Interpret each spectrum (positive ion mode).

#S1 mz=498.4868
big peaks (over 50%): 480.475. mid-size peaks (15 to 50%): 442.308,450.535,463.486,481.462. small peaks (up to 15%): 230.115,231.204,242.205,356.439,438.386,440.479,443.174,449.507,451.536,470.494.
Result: The ion is C31H64NO3+. Confidence 0.91. RT = 2166 s.
Annotated peaks: m/z 470.494 C30H64NO2+ loss of CO; m/z 480.475 C31H62NO2+ loss of H2O; m/z 481.462 C31H61O3+ loss of NH3

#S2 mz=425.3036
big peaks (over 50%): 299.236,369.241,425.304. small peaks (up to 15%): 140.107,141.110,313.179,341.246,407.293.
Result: The ion is C28H41O3+. Confidence 0.94. RT = 2249 s.
Annotated peaks: m/z 299.236 C21H31O+; m/z 313.179 C20H25O3+; m/z 341.246 C23H33O2+ loss of C5H8O; m/z 369.241 C24H33O3+ loss of C4H8; m/z 407.293 C28H39O2+ loss of H2O; m/z 425.304 precursor

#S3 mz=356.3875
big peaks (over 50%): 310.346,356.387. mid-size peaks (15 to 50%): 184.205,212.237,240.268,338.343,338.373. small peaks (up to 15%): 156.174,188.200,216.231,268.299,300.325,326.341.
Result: Ion formula probably C23H50NO+. Confidence 0.86. RT = 2294 s.
Annotated peaks: m/z 156.174 C10H22N+; m/z 184.205 C12H26N+; m/z 188.200 C11H26NO+; m/z 212.237 C14H30N+; m/z 216.231 C13H30NO+; m/z 240.268 C16H34N+; m/z 268.299 C18H38N+ loss of C5H12O; m/z 300.325 C19H42NO+ loss of C4H8; m/z 310.346 C21H44N+ loss of C2H6O; m/z 326.341 C21H44NO+ loss of C2H6; m/z 356.387 precursor

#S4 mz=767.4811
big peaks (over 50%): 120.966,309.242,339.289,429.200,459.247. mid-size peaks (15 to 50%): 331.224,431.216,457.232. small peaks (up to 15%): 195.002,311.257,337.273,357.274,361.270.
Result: Likely formula C40H73O10P ([M+Na]+, ion C40H73NaO10P+). Confidence 0.93. RT = 2531 s.
Annotated peaks: m/z 195.002 C3H9NaO6P+; m/z 309.242 C19H33O3+; m/z 311.257 C19H35O3+; m/z 331.224 C19H32NaO3+; m/z 337.273 C21H37O3+; m/z 339.289 C21H39O3+; m/z 357.274 C22H38NaO2+; m/z 361.270 C21H38NaO3+

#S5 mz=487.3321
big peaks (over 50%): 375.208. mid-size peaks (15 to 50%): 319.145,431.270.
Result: Likely formula C30H47O3P ([M+H]+, ion C30H48O3P+). Confidence 0.98. RT = 2547 s.
Annotated peaks: m/z 319.145 C18H24O3P+; m/z 375.208 C22H32O3P+; m/z 431.270 C26H40O3P+ loss of C4H8
Chance of each structure for C30H47O3P [M+H]+: CCP(=O)(Oc1ccc(C(C)(C)C)cc1C(C)(C)C)Oc1ccc(C(C)(C)C)cc1C(C)(C)C (in silico) 8%; bis(2,4-ditert-butyl-6-methylphenyl) hydrogen phosphite, Cc1cc(C(C)(C)C)cc(C(C)(C)C)c1OP(O)Oc1c(C)cc(C(C)(C)C)cc1C(C)(C)C 6%; bis(2,4-ditert-butylphenyl) ethyl phosphite, CCOP(Oc1ccc(C(C)(C)C)cc1C(C)(C)C)Oc1ccc(C(C)(C)C)cc1C(C)(C)C 4%; bis(2,6-ditert-butyl-4-methylphenyl) hydrogen phosphite, Cc1cc(C(C)(C)C)c(OP(O)Oc2c(C(C)(C)C)cc(C)cc2C(C)(C)C)c(C(C)(C)C)c1 4%; other 78%

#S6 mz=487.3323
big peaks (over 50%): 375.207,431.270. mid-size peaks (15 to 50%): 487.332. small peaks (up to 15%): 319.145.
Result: Likely formula C30H47O3P ([M+H]+, ion C30H48O3P+). Class: Benzene and substituted derivatives. Confidence 0.96. RT = 2614 s.
Annotated peaks: m/z 319.145 C18H24O3P+; m/z 375.207 C22H32O3P+; m/z 431.270 C26H40O3P+ loss of C4H8; m/z 487.332 precursor
Chance of each structure for C30H47O3P [M+H]+: CCP(=O)(Oc1ccc(C(C)(C)C)cc1C(C)(C)C)Oc1ccc(C(C)(C)C)cc1C(C)(C)C (in silico) 8%; bis(2,4-ditert-butyl-6-methylphenyl) hydrogen phosphite, Cc1cc(C(C)(C)C)cc(C(C)(C)C)c1OP(O)Oc1c(C)cc(C(C)(C)C)cc1C(C)(C)C 6%; bis(2,4-ditert-butylphenyl) ethyl phosphite, CCOP(Oc1ccc(C(C)(C)C)cc1C(C)(C)C)Oc1ccc(C(C)(C)C)cc1C(C)(C)C 4%; bis(2,6-ditert-butyl-4-methylphenyl) hydrogen phosphite, Cc1cc(C(C)(C)C)c(OP(O)Oc2c(C(C)(C)C)cc(C)cc2C(C)(C)C)c(C(C)(C)C)c1 4%; other 78%

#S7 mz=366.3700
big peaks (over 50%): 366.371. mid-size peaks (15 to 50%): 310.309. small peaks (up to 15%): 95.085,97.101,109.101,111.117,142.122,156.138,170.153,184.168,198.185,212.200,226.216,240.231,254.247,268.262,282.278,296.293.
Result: Likely formula C24H47NO ([M+H]+, ion C24H48NO+). Confidence 0.77. RT = 2619 s.
Annotated peaks: m/z 95.085 C7H11+; m/z 97.101 C7H13+; m/z 109.101 C8H13+; m/z 111.117 C8H15+; m/z 142.122 C8H16NO+; m/z 156.138 C9H18NO+; m/z 170.153 C10H20NO+; m/z 184.168 C11H22NO+; m/z 198.185 C12H24NO+; m/z 212.200 C13H26NO+; m/z 226.216 C14H28NO+; m/z 240.231 C15H30NO+; m/z 254.247 C16H32NO+; m/z 268.262 C17H34NO+ loss of C7H14; m/z 282.278 C18H36NO+ loss of C6H12; m/z 296.293 C19H38NO+ loss of C5H10; m/z 310.309 C20H40NO+ loss of C4H8; m/z 366.371 precursor

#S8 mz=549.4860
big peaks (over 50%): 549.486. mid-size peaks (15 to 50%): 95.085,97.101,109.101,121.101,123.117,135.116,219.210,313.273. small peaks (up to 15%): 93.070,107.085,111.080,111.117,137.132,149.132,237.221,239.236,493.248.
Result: Likely formula C35H66O5 ([M+H-H2O]+, ion C35H65O4+). Confidence 0.91. RT = 2816 s.
Annotated peaks: m/z 93.070 C7H9+; m/z 95.085 C7H11+; m/z 97.101 C7H13+; m/z 107.085 C8H11+; m/z 109.101 C8H13+; m/z 111.080 C7H11O+; m/z 111.117 C8H15+; m/z 121.101 C9H13+; m/z 123.117 C9H15+; m/z 135.116 C10H15+; m/z 137.132 C10H17+; m/z 149.132 C11H17+; m/z 219.210 C16H27+; m/z 237.221 C16H29O+; m/z 239.236 C16H31O+; m/z 313.273 C19H37O3+; m/z 549.486 precursor

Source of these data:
Species: Homo sapiens
Instrument: LTQ Orbitrap Velos
Time: 0 h
Material: primary human airway epithelial cells
Method: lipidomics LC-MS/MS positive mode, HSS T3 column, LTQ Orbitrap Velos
Treatment: mock infection
Dataset: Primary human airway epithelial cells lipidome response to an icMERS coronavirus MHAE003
